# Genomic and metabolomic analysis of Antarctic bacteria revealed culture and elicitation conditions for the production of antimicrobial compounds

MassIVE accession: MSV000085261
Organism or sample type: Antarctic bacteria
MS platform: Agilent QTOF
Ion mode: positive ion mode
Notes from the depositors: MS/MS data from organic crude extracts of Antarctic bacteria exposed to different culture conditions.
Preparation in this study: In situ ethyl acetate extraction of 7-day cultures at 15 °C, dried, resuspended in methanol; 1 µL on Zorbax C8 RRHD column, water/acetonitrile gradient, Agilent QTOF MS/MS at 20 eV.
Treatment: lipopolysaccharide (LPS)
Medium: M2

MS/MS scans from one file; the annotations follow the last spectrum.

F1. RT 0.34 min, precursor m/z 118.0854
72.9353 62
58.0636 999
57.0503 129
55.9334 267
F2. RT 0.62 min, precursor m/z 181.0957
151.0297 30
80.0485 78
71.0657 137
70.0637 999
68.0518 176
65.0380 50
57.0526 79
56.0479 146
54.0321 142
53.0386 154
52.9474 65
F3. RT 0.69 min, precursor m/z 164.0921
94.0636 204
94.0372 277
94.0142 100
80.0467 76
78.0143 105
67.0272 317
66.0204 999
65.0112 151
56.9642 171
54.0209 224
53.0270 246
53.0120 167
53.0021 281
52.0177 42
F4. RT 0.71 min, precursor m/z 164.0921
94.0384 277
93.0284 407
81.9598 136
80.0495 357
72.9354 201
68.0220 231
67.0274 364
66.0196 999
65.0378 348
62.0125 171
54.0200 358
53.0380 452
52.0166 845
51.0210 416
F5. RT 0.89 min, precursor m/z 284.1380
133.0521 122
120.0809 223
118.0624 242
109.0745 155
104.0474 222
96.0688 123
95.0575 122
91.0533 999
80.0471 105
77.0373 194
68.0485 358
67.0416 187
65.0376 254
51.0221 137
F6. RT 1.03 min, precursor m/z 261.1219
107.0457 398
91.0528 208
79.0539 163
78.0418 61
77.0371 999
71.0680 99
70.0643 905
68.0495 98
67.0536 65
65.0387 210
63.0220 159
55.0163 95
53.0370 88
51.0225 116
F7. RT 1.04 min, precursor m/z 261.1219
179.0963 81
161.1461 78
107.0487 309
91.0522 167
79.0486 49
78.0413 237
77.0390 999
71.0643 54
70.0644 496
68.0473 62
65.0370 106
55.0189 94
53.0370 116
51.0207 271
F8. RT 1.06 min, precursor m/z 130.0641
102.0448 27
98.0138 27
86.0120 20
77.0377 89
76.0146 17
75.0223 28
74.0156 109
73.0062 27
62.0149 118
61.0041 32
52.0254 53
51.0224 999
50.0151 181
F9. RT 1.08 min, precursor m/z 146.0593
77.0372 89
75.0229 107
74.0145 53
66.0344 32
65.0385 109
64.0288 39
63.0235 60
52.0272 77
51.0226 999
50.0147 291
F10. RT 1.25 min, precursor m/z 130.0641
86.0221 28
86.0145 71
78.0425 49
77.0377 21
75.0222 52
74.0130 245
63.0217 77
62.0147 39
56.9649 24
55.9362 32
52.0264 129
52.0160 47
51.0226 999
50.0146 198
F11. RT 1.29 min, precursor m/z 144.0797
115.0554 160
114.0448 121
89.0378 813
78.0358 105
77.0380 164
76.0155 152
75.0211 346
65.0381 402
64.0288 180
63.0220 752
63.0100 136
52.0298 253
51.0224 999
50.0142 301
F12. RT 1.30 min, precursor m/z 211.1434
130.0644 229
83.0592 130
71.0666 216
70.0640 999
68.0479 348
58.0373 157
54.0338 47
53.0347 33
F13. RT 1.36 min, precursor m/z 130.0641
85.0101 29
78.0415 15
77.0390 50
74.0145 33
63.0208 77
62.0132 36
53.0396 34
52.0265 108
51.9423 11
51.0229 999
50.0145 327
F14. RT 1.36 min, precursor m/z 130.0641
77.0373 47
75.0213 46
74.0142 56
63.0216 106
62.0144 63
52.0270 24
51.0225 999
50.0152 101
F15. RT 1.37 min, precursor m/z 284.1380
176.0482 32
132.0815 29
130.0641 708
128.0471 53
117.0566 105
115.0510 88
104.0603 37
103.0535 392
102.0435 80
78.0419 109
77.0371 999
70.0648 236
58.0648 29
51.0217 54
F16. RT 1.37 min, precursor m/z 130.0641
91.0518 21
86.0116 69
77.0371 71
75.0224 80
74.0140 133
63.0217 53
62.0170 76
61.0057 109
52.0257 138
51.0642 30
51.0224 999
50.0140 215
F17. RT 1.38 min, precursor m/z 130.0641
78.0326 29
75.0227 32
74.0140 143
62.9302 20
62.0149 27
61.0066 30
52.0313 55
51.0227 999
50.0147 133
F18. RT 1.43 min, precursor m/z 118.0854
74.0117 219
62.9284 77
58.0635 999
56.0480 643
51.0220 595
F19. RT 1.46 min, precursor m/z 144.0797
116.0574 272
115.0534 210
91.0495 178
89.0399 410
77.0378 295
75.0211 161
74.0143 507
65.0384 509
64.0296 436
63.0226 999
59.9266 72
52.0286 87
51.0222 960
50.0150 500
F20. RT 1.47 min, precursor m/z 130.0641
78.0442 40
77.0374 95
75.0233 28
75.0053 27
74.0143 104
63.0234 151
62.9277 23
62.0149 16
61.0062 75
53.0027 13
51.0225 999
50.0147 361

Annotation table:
F1 (118.0854): The ion is C5H12NO2+.
Assigned peaks: m/z 58.0636 C3H8N+
F2 (181.0957): The ion is C9H13N2O2+.
Assigned peaks: m/z 53.0386 C4H5+; m/z 54.0321 C3H4N+; m/z 56.0479 C3H6N+; m/z 65.0380 C5H5+; m/z 70.0637 C4H8N+; m/z 80.0485 C5H6N+
F3 (164.0921): Likely formula C7H9N5 ([M+H]+, ion C7H10N5+).
Assigned peaks: m/z 52.0177 C3H2N+; m/z 53.0120 C2HN2+; m/z 67.0272 C3H3N2+
Chance of each structure: 6-dimethylaminopurine, CN(C)c1ncnc2nc[nH]c12 as [M+H]+ 0.39; 3,9-dimethyladenine, Cn1cnc2c(N)nc[n+](C)c21 as [M]+ 0.08; 3-ethyl-[1,2,4]triazolo[4,3-b]pyridazin-8-amine, CCc1nnc2c(N)ccnn12 as [M+H]+ 0.07; something else 0.46
F4 (164.0921): Likely formula C7H9N5 ([M+H]+, ion C7H10N5+).
Assigned peaks: m/z 52.0166 C3H2N+; m/z 53.0380 C4H5+; m/z 67.0274 C3H3N2+; m/z 80.0495 C5H6N+; m/z 94.0384 C4H4N3+
Chance of each structure: 6-dimethylaminopurine, CN(C)c1ncnc2nc[nH]c12 as [M+H]+ 0.39; 3,9-dimethyladenine, Cn1cnc2c(N)nc[n+](C)c21 as [M]+ 0.05; 3-ethyl-[1,2,4]triazolo[4,3-b]pyridazin-8-amine, CCc1nnc2c(N)ccnn12 as [M+H]+ 0.04; something else 0.52
F5 (284.1380): The ion is C16H18N3O2+.
Assigned peaks: m/z 51.0221 C4H3+; m/z 65.0376 C5H5+; m/z 68.0485 C4H6N+; m/z 77.0373 C6H5+; m/z 91.0533 C7H7+; m/z 109.0745 C6H9N2+; m/z 120.0809 C8H10N+
F6 (261.1219): cyclo(tyrosyl-prolyl), O=C1NC(Cc2ccc(O)cc2)C(=O)N2CCCC12 or a close isomer (C14H16N2O3, [M+H]+). Likely class: Carboxylic acids and derivatives.
Assigned peaks: m/z 51.0225 C4H3+; m/z 53.0370 C4H5+; m/z 55.0163 C3H3O+; m/z 63.0220 C5H3+; m/z 65.0387 C5H5+; m/z 67.0536 C5H7+; m/z 68.0495 C4H6N+; m/z 70.0643 C4H8N+; m/z 77.0371 C6H5+; m/z 79.0539 C6H7+; m/z 91.0528 C7H7+; m/z 107.0457 C2H7N2O3+
Chance of each structure for C14H16N2O3 [M+H]+: cyclo(tyrosyl-prolyl), O=C1NC(Cc2ccc(O)cc2)C(=O)N2CCCC12 0.91; something else 0.09
F7 (261.1219): cyclo(tyrosyl-prolyl), O=C1NC(Cc2ccc(O)cc2)C(=O)N2CCCC12 or a close isomer (C14H16N2O3, [M+H]+). Likely class: Carboxylic acids and derivatives.
Assigned peaks: m/z 53.0370 C4H5+; m/z 55.0189 C3H3O+; m/z 65.0370 C5H5+; m/z 70.0644 C4H8N+; m/z 77.0390 C6H5+; m/z 107.0487 C7H7O+
Chance of each structure for C14H16N2O3 [M+H]+: cyclo(tyrosyl-prolyl), O=C1NC(Cc2ccc(O)cc2)C(=O)N2CCCC12 0.91; something else 0.09
F8 (130.0641): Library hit: Quinoline; C9H7N; [M+H]+; c1ccc2ncccc2c1.
Assigned peaks: m/z 51.0224 C4H3+; m/z 77.0377 C6H5+ phenyl
F9 (146.0593): The ion is C9H8NO+.
Assigned peaks: m/z 51.0226 C4H3+; m/z 63.0235 C5H3+; m/z 65.0385 C5H5+; m/z 77.0372 C6H5+
F10 (130.0641): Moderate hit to Quinoline, c1ccc2ncccc2c1; C9H7N as [M+H]+. The formula is firmer than the structure. Co-elutes with F12, which gives this ion as a fragment: possibly formed in the source.
Assigned peaks: m/z 51.0226 C4H3+; m/z 63.0217 C5H3+; m/z 77.0377 C6H5+
F11 (144.0797): C10H9N, [M+H]+: 2-Methylquinoline or an isomer (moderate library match). c12ccccc1ccc(C)n2.
Assigned peaks: m/z 51.0224 C4H3+; m/z 63.0220 C5H3+; m/z 65.0381 C5H5+; m/z 77.0380 C6H5+; m/z 89.0378 C7H5+; m/z 115.0554 C9H7+
F12 (211.1434): Likely formula C11H18N2O2 ([M+H]+, ion C11H19N2O2+).
Assigned peaks: m/z 54.0338 C3H4N+; m/z 68.0479 C4H6N+; m/z 70.0640 C4H8N+; m/z 83.0592 C4H7N2+; m/z 130.0644 C9H8N+
Chance of each structure for C11H18N2O2 [M+H]+: Cyclo(proline-leucine), CC(C)CC1NC(=O)C2CCCN2C1=O 0.49; something else 0.51
F13 (130.0641): [M+H]+, C9H7N, c1ccc2ncccc2c1, Quinoline [level 2] Co-elutes with F12, which gives this ion as a fragment: possibly formed in the source.
Assigned peaks: m/z 51.0229 C4H3+; m/z 77.0390 C6H5+ phenyl
F14 (130.0641): [M+H]+, C9H7N, c1ccc2ncccc2c1, Quinoline [level 2] Possibly an in-source product of F15.
Assigned peaks: m/z 51.0225 C4H3+; m/z 63.0216 C5H3+; m/z 77.0373 C6H5+ phenyl
F15 (284.1380): C16H17N3O2, [M+H]+: cyclo(L-Trp-L-Pro) or an isomer (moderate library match). O=C1NC(Cc2c[nH]c3ccccc23)C(=O)N2CCCC12. Compound class: Carboxylic acids and derivatives.
Assigned peaks: m/z 51.0217 C4H3+; m/z 70.0648 C4H8N+; m/z 77.0371 C6H5+; m/z 103.0535 C8H7+; m/z 115.0510 C4H7N2O2+; m/z 130.0641 C9H8N+; m/z 132.0815 C9H10N+
F16 (130.0641): Level 2: Quinoline | C9H7N | [M+H]+ | c1ccc2ncccc2c1 Co-elutes with F15, which gives this ion as a fragment: possibly formed in the source.
Assigned peaks: m/z 51.0224 C4H3+; m/z 63.0217 C5H3+; m/z 77.0371 C6H5+ phenyl
F17 (130.0641): C9H7N, [M+H]+: Quinoline or an isomer (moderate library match). c1ccc2ncccc2c1 Co-elutes with F15, which gives this ion as a fragment: possibly formed in the source.
Assigned peaks: m/z 51.0227 C4H3+
F18 (118.0854): The ion is C5H12NO2+.
Assigned peaks: m/z 51.0220 C4H3+; m/z 56.0480 C3H6N+; m/z 58.0635 C3H8N+
F19 (144.0797): The ion is C10H10N+. Likely class: Quinolines and derivatives.
Assigned peaks: m/z 51.0222 C4H3+; m/z 63.0226 C5H3+; m/z 65.0384 C5H5+; m/z 77.0378 C6H5+; m/z 89.0399 C7H5+; m/z 115.0534 C9H7+
F20 (130.0641): [M+H]+, C9H7N, c1ccc2ncccc2c1, Quinoline [level 2] Stereochemistry is not determined. Class: Organoheterocyclic compounds > Quinolines and derivatives.
Assigned peaks: m/z 51.0225 C4H3+; m/z 63.0234 C5H3+; m/z 77.0374 C6H5+ phenyl
